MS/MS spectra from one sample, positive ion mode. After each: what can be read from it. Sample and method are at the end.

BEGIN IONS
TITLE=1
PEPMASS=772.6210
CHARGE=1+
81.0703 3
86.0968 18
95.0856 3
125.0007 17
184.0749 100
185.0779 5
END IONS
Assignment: Level 3: PC O-36:2 | C44H86NO7P | [M+H]+. RT 227 s.
Peaks:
  86.0968: C5H12N+

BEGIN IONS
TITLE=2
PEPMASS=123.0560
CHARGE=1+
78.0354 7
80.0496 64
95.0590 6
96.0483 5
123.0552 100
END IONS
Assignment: Likely formula C6H6N2O ([M+H]+, ion C6H7N2O+). RT 235 s.
Chance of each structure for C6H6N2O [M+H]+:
  Nicotinamide, NC(=O)c1cccnc1, p=13%
  Isonicotinamide, NC(=O)c1ccncc1, p=9%
  2,5-dihydropyrrolo[1,2-c]imidazol-3-one, O=c1[nH]cc2n1CC=C2, p=4%
  other, p=74%
Peaks:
  78.0354: C5H4N+ (loss of CH3NO)
  80.0496: C5H6N+ (loss of HNCO)
  123.0552: C6H7N2O+ (precursor)

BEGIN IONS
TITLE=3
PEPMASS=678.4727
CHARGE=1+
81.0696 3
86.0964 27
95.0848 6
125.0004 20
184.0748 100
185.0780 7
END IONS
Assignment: Ion formula C35H69NO9P+; adduct and structure open. Likely class: Glycerophospholipids. RT 230 s.
Peaks:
  86.0964: C5H12N+
  95.0848: C7H11+

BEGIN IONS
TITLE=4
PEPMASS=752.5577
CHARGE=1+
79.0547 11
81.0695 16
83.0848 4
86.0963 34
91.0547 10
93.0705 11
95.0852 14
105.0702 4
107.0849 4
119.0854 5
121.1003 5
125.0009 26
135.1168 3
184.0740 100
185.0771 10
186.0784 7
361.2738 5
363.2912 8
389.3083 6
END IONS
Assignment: Formula only (level 4): ion C43H79NO7P+; adduct uncertain. RT 236 s.
Peaks:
  79.0547: C6H7+
  81.0695: C6H9+
  83.0848: C6H11+
  86.0963: C5H12N+
  91.0547: C7H7+
  93.0705: C7H9+
  95.0852: C7H11+
  105.0702: C8H9+
  107.0849: C8H11+
  119.0854: C9H11+
  121.1003: C9H13+
  361.2738: C23H37O3+
  363.2912: C23H39O3+
  389.3083: C25H41O3+

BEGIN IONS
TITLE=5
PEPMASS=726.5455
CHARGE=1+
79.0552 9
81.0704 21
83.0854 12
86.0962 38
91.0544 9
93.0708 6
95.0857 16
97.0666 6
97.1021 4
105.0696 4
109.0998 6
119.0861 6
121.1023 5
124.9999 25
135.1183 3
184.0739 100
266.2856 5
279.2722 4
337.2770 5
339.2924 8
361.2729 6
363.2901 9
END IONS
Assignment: Ion formula probably C41H77NO7P+. This ion alone may not settle the call. RT 228 s.
Peaks:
  79.0552: C6H7+
  81.0704: C6H9+
  83.0854: C6H11+
  86.0962: C5H12N+
  91.0544: C7H7+
  93.0708: C7H9+
  95.0857: C7H11+
  97.0666: C6H9O+
  97.1021: C7H13+
  119.0861: C9H11+
  121.1023: C9H13+
  266.2856: C18H36N+
  339.2924: C21H39O3+
  361.2729: C23H37O3+
  363.2901: C23H39O3+

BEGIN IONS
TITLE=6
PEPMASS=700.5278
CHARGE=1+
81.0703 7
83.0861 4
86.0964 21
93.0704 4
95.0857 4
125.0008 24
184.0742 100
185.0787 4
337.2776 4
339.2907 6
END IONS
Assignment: Precursor ion composition C39H75NO7P+; no structure assigned. RT 242 s.
Peaks:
  81.0703: C6H9+
  86.0964: C5H12N+
  95.0857: C7H11+
  339.2907: C21H39O3+

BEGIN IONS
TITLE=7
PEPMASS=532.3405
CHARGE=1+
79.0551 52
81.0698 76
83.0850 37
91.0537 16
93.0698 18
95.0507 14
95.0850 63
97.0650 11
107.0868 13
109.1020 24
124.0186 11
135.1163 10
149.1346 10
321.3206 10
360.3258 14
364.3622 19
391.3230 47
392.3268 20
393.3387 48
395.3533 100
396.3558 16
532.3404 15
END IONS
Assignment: The ion is best explained as C27H51NO7P+. RT 222 s.
Peaks:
  79.0551: C6H7+
  81.0698: C6H9+
  83.0850: C6H11+
  91.0537: C7H7+
  93.0698: C7H9+
  95.0507: C6H7O+
  95.0850: C7H11+
  97.0650: C6H9O+
  107.0868: C8H11+
  109.1020: C8H13+
  135.1163: C10H15+
  360.3258: C24H42NO+
  391.3230: C25H43O3+
  393.3387: C25H45O3+
  395.3533: C25H47O3+
  532.3404: C27H51NO7P+ (precursor)

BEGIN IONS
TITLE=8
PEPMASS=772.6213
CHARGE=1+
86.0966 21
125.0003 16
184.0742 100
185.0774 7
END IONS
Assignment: Level 3: PC O-36:2 | C44H86NO7P | [M+H]+. RT 235 s.
Peaks:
  86.0966: C5H12N+

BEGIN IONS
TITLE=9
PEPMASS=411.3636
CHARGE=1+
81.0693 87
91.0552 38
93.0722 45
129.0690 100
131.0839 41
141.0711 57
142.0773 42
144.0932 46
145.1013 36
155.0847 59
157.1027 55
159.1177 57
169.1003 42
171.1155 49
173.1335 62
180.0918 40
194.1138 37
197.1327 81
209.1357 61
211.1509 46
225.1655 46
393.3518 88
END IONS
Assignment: Ion formula probably C29H47O+. RT 236 s.
Peaks:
  81.0693: C6H9+
  91.0552: C7H7+
  129.0690: C10H9+
  141.0711: C11H9+
  145.1013: C11H13+
  155.0847: C12H11+
  157.1027: C12H13+
  159.1177: C12H15+
  169.1003: C13H13+
  173.1335: C13H17+
  197.1327: C15H17+
  225.1655: C17H21+
  393.3518: C29H45+ (loss of H2O)

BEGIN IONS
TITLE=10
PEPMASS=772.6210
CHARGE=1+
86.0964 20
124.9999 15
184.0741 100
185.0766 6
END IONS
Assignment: ether phosphatidylcholine; PC O-36:2; C44H86NO7P; [M+H]+. RT 236 s.
Peaks:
  86.0964: C5H12N+

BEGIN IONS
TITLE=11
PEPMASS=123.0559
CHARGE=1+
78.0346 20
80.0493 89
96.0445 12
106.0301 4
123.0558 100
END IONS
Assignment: C6H6N2O, seen as [M+H]+; assigned to Nicotinamide, NC(=O)c1cccnc1. Likely class: Pyridines and derivatives. RT 232 s.
Chance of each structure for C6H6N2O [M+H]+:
  Nicotinamide, NC(=O)c1cccnc1, p=90%
  other, p=10%
Peaks:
  78.0346: C5H4N+ (loss of CH3NO)
  80.0493: C5H6N+ (loss of HNCO)
  96.0445: C5H6NO+ (loss of HCN)
  106.0301: C6H4NO+ (loss of NH3)
  123.0558: C6H7N2O+ (precursor)

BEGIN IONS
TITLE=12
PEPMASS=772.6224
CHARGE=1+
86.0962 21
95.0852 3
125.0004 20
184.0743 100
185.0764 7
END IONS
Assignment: ether phosphatidylcholine; PC O-36:2; C44H86NO7P; [M+H]+. RT 228 s.
Peaks:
  86.0962: C5H12N+

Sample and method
The study covers: Mus musculus, Trypanosoma cruzi
Acquired on: maXis
Study: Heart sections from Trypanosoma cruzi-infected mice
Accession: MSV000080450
